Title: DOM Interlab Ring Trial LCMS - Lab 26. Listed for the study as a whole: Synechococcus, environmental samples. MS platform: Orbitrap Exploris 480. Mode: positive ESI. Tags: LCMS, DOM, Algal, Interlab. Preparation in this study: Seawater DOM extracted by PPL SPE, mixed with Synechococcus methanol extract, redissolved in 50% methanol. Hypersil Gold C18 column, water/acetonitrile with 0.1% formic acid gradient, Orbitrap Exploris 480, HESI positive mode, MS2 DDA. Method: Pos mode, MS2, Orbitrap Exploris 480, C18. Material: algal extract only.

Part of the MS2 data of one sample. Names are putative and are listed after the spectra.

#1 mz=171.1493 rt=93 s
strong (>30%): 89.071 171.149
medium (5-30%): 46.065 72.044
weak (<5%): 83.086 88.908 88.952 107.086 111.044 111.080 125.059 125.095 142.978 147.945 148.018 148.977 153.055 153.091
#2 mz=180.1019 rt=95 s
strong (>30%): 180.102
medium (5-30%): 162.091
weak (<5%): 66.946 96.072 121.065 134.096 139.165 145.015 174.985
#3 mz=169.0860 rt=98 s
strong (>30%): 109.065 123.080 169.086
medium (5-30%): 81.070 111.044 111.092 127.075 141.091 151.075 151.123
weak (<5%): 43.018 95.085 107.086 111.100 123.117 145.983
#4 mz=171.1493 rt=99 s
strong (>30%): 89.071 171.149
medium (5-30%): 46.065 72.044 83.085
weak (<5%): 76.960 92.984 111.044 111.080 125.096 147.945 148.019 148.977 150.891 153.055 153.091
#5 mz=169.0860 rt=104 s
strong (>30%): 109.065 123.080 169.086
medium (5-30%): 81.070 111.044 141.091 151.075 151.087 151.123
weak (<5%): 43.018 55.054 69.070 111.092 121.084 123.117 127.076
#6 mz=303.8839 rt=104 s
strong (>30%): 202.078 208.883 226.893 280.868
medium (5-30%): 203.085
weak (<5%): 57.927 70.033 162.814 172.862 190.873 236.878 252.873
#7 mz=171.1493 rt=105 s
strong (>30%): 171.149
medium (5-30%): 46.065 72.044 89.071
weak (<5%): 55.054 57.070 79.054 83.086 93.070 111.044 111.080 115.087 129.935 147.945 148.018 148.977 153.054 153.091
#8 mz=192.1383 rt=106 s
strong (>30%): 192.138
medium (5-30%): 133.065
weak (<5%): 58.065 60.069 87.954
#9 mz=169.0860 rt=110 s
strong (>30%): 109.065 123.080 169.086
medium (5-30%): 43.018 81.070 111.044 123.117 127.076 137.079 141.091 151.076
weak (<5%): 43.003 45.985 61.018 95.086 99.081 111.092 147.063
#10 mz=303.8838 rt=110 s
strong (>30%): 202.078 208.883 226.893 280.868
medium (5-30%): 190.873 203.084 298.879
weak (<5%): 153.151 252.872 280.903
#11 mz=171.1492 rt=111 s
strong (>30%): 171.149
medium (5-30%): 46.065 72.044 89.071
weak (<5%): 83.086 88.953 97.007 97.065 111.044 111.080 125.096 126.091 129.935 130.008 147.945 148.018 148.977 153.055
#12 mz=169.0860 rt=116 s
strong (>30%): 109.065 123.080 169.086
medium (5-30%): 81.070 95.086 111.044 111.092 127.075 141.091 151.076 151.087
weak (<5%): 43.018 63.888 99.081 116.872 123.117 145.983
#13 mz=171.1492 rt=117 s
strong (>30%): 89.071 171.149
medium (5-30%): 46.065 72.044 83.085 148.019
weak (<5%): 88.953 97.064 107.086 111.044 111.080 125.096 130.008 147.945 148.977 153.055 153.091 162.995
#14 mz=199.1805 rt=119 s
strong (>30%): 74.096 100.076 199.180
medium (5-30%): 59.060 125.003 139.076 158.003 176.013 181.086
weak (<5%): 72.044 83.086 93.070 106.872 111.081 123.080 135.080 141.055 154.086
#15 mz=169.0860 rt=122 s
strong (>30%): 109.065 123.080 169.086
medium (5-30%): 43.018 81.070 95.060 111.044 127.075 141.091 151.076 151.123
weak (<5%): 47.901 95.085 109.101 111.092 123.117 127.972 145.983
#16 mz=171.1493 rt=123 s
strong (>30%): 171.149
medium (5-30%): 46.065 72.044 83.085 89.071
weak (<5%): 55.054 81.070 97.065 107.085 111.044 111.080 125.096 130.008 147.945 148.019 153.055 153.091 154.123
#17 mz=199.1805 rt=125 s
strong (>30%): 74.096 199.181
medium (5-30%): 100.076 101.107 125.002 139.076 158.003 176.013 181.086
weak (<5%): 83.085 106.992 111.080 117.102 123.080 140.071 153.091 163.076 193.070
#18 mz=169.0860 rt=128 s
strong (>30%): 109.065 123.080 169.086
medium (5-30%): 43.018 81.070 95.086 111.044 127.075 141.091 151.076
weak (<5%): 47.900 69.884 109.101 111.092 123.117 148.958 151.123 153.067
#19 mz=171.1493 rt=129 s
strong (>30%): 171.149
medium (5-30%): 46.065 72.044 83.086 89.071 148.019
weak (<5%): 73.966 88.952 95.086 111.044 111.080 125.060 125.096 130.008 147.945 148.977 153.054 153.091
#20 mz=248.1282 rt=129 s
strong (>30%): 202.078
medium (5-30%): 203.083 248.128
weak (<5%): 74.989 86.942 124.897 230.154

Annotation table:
1 (171.1493): Ion C9H19N2O+, likely [M+H]+ of C9H18N2O; structure open.
Fragment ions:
- m/z 46.065 C2H8N+ loss of C7H11NO
- m/z 72.044 C3H6NO+ loss of C6H13N
- m/z 83.086 C6H11+ loss of C3H8N2O
- m/z 89.071 C3H9N2O+ loss of C6H10
- m/z 107.086 C8H11+ loss of CH8N2O
- m/z 111.080 C7H11O+ loss of C2H8N2
- m/z 125.095 C8H13O+ loss of CH6N2
- m/z 171.149 C9H19N2O+ (precursor)
Structure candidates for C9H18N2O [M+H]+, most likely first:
- 3-Cyclohexyl-1,1-dimethylurea, CN(C)C(=O)NC1CCCCC1 45%
- none of these 55%
2 (180.1019): Ion C10H14NO2+, likely [M+H]+ of C10H13NO2; structure open. Estimated probability 0.94.
Fragment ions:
- m/z 121.065 C8H9O+ loss of C2H5NO
- m/z 134.096 C9H12N+ loss of CH2O2
- m/z 162.091 C10H12NO+ loss of H2O
- m/z 180.102 C10H14NO2+ (precursor)
3 (169.0860): Ion C9H13O3+, likely [M+H]+ of C9H12O3; structure open.
Fragment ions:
- m/z 81.070 C6H9+ loss of C3H4O3
- m/z 109.065 C7H9O+ loss of C2H4O2
- m/z 111.044 C6H7O2+ loss of C3H6O
- m/z 123.080 C8H11O+ loss of CH2O2
- m/z 127.075 C7H11O2+ loss of C2H2O
- m/z 141.091 C8H13O2+ loss of CO
- m/z 151.075 C9H11O2+ loss of H2O
- m/z 169.086 C9H13O3+ (precursor)
Structure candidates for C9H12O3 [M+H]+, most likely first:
- 3-methyl-2-(3-oxobutyl)-2H-furan-5-one, CC(=O)CCC1OC(=O)C=C1C 27%
- 3,5-dimethyl-5-(2-oxopropyl)furan-2-one, CC(=O)CC1(C)C=C(C)C(=O)O1 14%
- CC(=O)CCC1=C(C)COC1=O (in silico) 5%
- none of these 54%
4 (171.1493): Ion C9H19N2O+, likely [M+H]+ of C9H18N2O; structure open.
Fragment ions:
- m/z 46.065 C2H8N+ loss of C7H11NO
- m/z 72.044 C3H6NO+ loss of C6H13N
- m/z 83.085 C6H11+ loss of C3H8N2O
- m/z 89.071 C3H9N2O+ loss of C6H10
- m/z 111.080 C7H11O+ loss of C2H8N2
- m/z 125.096 C8H13O+ loss of CH6N2
- m/z 171.149 C9H19N2O+ (precursor)
Structure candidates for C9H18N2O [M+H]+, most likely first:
- 3-Cyclohexyl-1,1-dimethylurea, CN(C)C(=O)NC1CCCCC1 45%
- none of these 55%
5 (169.0860): Ion C9H13O3+, likely [M+H]+ of C9H12O3; structure open.
Fragment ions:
- m/z 81.070 C6H9+ loss of C3H4O3
- m/z 109.065 C7H9O+ loss of C2H4O2
- m/z 111.044 C6H7O2+ loss of C3H6O
- m/z 123.080 C8H11O+ loss of CH2O2
- m/z 127.076 C7H11O2+ loss of C2H2O
- m/z 141.091 C8H13O2+ loss of CO
- m/z 151.075 C9H11O2+ loss of H2O
- m/z 169.086 C9H13O3+ (precursor)
Structure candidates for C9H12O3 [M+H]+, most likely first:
- 3-methyl-2-(3-oxobutyl)-2H-furan-5-one, CC(=O)CCC1OC(=O)C=C1C 27%
- 3,5-dimethyl-5-(2-oxopropyl)furan-2-one, CC(=O)CC1(C)C=C(C)C(=O)O1 14%
- CC(=O)CCC1=C(C)COC1=O (in silico) 5%
- none of these 54%
6 (303.8839): No confident match or formula.
7 (171.1493): Ion C9H19N2O+, likely [M+H]+ of C9H18N2O; structure open. Estimated probability 0.98.
Fragment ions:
- m/z 46.065 C2H8N+ loss of C7H11NO
- m/z 55.054 C4H7+ loss of C5H12N2O
- m/z 57.070 C4H9+ loss of C5H10N2O
- m/z 72.044 C3H6NO+ loss of C6H13N
- m/z 79.054 C6H7+ loss of C3H12N2O
- m/z 83.086 C6H11+ loss of C3H8N2O
- m/z 89.071 C3H9N2O+ loss of C6H10
- m/z 93.070 C7H9+ loss of C2H10N2O
- m/z 111.080 C7H11O+ loss of C2H8N2
- m/z 115.087 C5H11N2O+ loss of C4H8
- m/z 171.149 C9H19N2O+ (precursor)
Structure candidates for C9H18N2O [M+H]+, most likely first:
- 3-Cyclohexyl-1,1-dimethylurea, CN(C)C(=O)NC1CCCCC1 44%
- none of these 56%
8 (192.1383): Ion C12H18NO+, likely [M+H]+ of C12H17NO; structure open.
Fragment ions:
- m/z 58.065 C3H8N+ loss of C9H10O
- m/z 133.065 C9H9O+ loss of C3H9N
- m/z 192.138 C12H18NO+ (precursor)
9 (169.0860): Ion C9H13O3+, likely [M+H]+ of C9H12O3; structure open.
Fragment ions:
- m/z 43.018 C2H3O+ loss of C7H10O2
- m/z 81.070 C6H9+ loss of C3H4O3
- m/z 109.065 C7H9O+ loss of C2H4O2
- m/z 111.044 C6H7O2+ loss of C3H6O
- m/z 123.080 C8H11O+ loss of CH2O2
- m/z 127.076 C7H11O2+ loss of C2H2O
- m/z 141.091 C8H13O2+ loss of CO
- m/z 151.076 C9H11O2+ loss of H2O
- m/z 169.086 C9H13O3+ (precursor)
Structure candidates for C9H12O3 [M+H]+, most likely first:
- 3-methyl-2-(3-oxobutyl)-2H-furan-5-one, CC(=O)CCC1OC(=O)C=C1C 27%
- 3,5-dimethyl-5-(2-oxopropyl)furan-2-one, CC(=O)CC1(C)C=C(C)C(=O)O1 14%
- CC(=O)CCC1=C(C)COC1=O (in silico) 5%
- none of these 54%
10 (303.8838): Not annotated.
11 (171.1492): Ion C9H19N2O+, likely [M+H]+ of C9H18N2O; structure open.
Fragment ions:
- m/z 46.065 C2H8N+ loss of C7H11NO
- m/z 72.044 C3H6NO+ loss of C6H13N
- m/z 83.086 C6H11+ loss of C3H8N2O
- m/z 89.071 C3H9N2O+ loss of C6H10
- m/z 97.065 C6H9O+ loss of C3H10N2
- m/z 111.080 C7H11O+ loss of C2H8N2
- m/z 125.096 C8H13O+ loss of CH6N2
- m/z 126.091 C7H12NO+ loss of C2H7N
- m/z 171.149 C9H19N2O+ (precursor)
Structure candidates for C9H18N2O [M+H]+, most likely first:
- 3-Cyclohexyl-1,1-dimethylurea, CN(C)C(=O)NC1CCCCC1 44%
- none of these 56%
12 (169.0860): Ion C9H13O3+, likely [M+H]+ of C9H12O3; structure open.
Fragment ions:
- m/z 81.070 C6H9+ loss of C3H4O3
- m/z 95.086 C7H11+ loss of C2H2O3
- m/z 99.081 C6H11O+ loss of C3H2O2
- m/z 109.065 C7H9O+ loss of C2H4O2
- m/z 111.044 C6H7O2+ loss of C3H6O
- m/z 123.080 C8H11O+ loss of CH2O2
- m/z 127.075 C7H11O2+ loss of C2H2O
- m/z 141.091 C8H13O2+ loss of CO
- m/z 151.076 C9H11O2+ loss of H2O
- m/z 169.086 C9H13O3+ (precursor)
Structure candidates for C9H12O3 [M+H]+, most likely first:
- 3-methyl-2-(3-oxobutyl)-2H-furan-5-one, CC(=O)CCC1OC(=O)C=C1C 27%
- 3,5-dimethyl-5-(2-oxopropyl)furan-2-one, CC(=O)CC1(C)C=C(C)C(=O)O1 14%
- CC(=O)CCC1=C(C)COC1=O (in silico) 5%
- none of these 54%
13 (171.1492): Ion C9H19N2O+, likely [M+H]+ of C9H18N2O; structure open. Estimated probability 0.99.
Fragment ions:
- m/z 46.065 C2H8N+ loss of C7H11NO
- m/z 72.044 C3H6NO+ loss of C6H13N
- m/z 83.085 C6H11+ loss of C3H8N2O
- m/z 89.071 C3H9N2O+ loss of C6H10
- m/z 97.064 C6H9O+ loss of C3H10N2
- m/z 107.086 C8H11+ loss of CH8N2O
- m/z 111.080 C7H11O+ loss of C2H8N2
- m/z 125.096 C8H13O+ loss of CH6N2
- m/z 171.149 C9H19N2O+ (precursor)
Structure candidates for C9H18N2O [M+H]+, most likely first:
- 3-Cyclohexyl-1,1-dimethylurea, CN(C)C(=O)NC1CCCCC1 45%
- none of these 55%
14 (199.1805): Ion C11H23N2O+, likely [M+H]+ of C11H22N2O; structure open. Likely class: Organic carbonic acids and derivatives.
Fragment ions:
- m/z 59.060 C2H7N2+ loss of C9H16O
- m/z 72.044 C3H6NO+ loss of C8H17N
- m/z 74.096 C4H12N+ loss of C7H11NO
- m/z 100.076 C5H10NO+ loss of C6H13N
- m/z 111.081 C7H11O+ loss of C4H12N2
- m/z 199.180 C11H23N2O+ (precursor)
Structure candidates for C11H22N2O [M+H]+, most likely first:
- 3-cyclohexyl-1,1-diethylurea, CCN(CC)C(=O)NC1CCCCC1 46%
- none of these 54%
15 (169.0860): Ion C9H13O3+, likely [M+H]+ of C9H12O3; structure open.
Fragment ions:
- m/z 43.018 C2H3O+ loss of C7H10O2
- m/z 81.070 C6H9+ loss of C3H4O3
- m/z 95.085 C7H11+ loss of C2H2O3
- m/z 109.065 C7H9O+ loss of C2H4O2
- m/z 111.044 C6H7O2+ loss of C3H6O
- m/z 123.080 C8H11O+ loss of CH2O2
- m/z 127.075 C7H11O2+ loss of C2H2O
- m/z 141.091 C8H13O2+ loss of CO
- m/z 151.076 C9H11O2+ loss of H2O
- m/z 169.086 C9H13O3+ (precursor)
Structure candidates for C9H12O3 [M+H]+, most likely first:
- 3-methyl-2-(3-oxobutyl)-2H-furan-5-one, CC(=O)CCC1OC(=O)C=C1C 27%
- 3,5-dimethyl-5-(2-oxopropyl)furan-2-one, CC(=O)CC1(C)C=C(C)C(=O)O1 14%
- CC(=O)CCC1=C(C)COC1=O (in silico) 5%
- none of these 54%
16 (171.1493): Ion C9H19N2O+, likely [M+H]+ of C9H18N2O; structure open.
Fragment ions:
- m/z 46.065 C2H8N+ loss of C7H11NO
- m/z 55.054 C4H7+ loss of C5H12N2O
- m/z 72.044 C3H6NO+ loss of C6H13N
- m/z 81.070 C6H9+ loss of C3H10N2O
- m/z 83.085 C6H11+ loss of C3H8N2O
- m/z 89.071 C3H9N2O+ loss of C6H10
- m/z 97.065 C6H9O+ loss of C3H10N2
- m/z 107.085 C8H11+ loss of CH8N2O
- m/z 111.080 C7H11O+ loss of C2H8N2
- m/z 125.096 C8H13O+ loss of CH6N2
- m/z 154.123 C9H16NO+ loss of NH3
- m/z 171.149 C9H19N2O+ (precursor)
Structure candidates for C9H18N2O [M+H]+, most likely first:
- 3-Cyclohexyl-1,1-dimethylurea, CN(C)C(=O)NC1CCCCC1 44%
- none of these 56%
17 (199.1805): Ion C11H23N2O+, likely [M+H]+ of C11H22N2O; structure open. Likely class: Organic carbonic acids and derivatives.
Fragment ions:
- m/z 74.096 C4H12N+ loss of C7H11NO
- m/z 83.085 C6H11+ loss of C5H12N2O
- m/z 100.076 C5H10NO+ loss of C6H13N
- m/z 101.107 C5H13N2+ loss of C6H10O
- m/z 199.181 C11H23N2O+ (precursor)
Structure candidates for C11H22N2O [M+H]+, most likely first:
- 3-cyclohexyl-1,1-diethylurea, CCN(CC)C(=O)NC1CCCCC1 46%
- none of these 54%
18 (169.0860): Ion C9H13O3+, likely [M+H]+ of C9H12O3; structure open. Estimated probability 0.82.
Fragment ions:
- m/z 43.018 C2H3O+ loss of C7H10O2
- m/z 81.070 C6H9+ loss of C3H4O3
- m/z 95.086 C7H11+ loss of C2H2O3
- m/z 109.065 C7H9O+ loss of C2H4O2
- m/z 111.044 C6H7O2+ loss of C3H6O
- m/z 123.080 C8H11O+ loss of CH2O2
- m/z 127.075 C7H11O2+ loss of C2H2O
- m/z 141.091 C8H13O2+ loss of CO
- m/z 151.076 C9H11O2+ loss of H2O
- m/z 169.086 C9H13O3+ (precursor)
Structure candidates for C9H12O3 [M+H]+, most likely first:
- 3-methyl-2-(3-oxobutyl)-2H-furan-5-one, CC(=O)CCC1OC(=O)C=C1C 27%
- 3,5-dimethyl-5-(2-oxopropyl)furan-2-one, CC(=O)CC1(C)C=C(C)C(=O)O1 14%
- CC(=O)CCC1=C(C)COC1=O (in silico) 5%
- none of these 54%
19 (171.1493): Ion C9H19N2O+, likely [M+H]+ of C9H18N2O; structure open.
Fragment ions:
- m/z 46.065 C2H8N+ loss of C7H11NO
- m/z 72.044 C3H6NO+ loss of C6H13N
- m/z 83.086 C6H11+ loss of C3H8N2O
- m/z 89.071 C3H9N2O+ loss of C6H10
- m/z 95.086 C7H11+ loss of C2H8N2O
- m/z 111.080 C7H11O+ loss of C2H8N2
- m/z 125.096 C8H13O+ loss of CH6N2
- m/z 171.149 C9H19N2O+ (precursor)
Structure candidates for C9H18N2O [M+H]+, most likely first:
- 3-Cyclohexyl-1,1-dimethylurea, CN(C)C(=O)NC1CCCCC1 45%
- none of these 55%
20 (248.1282): Unknown.
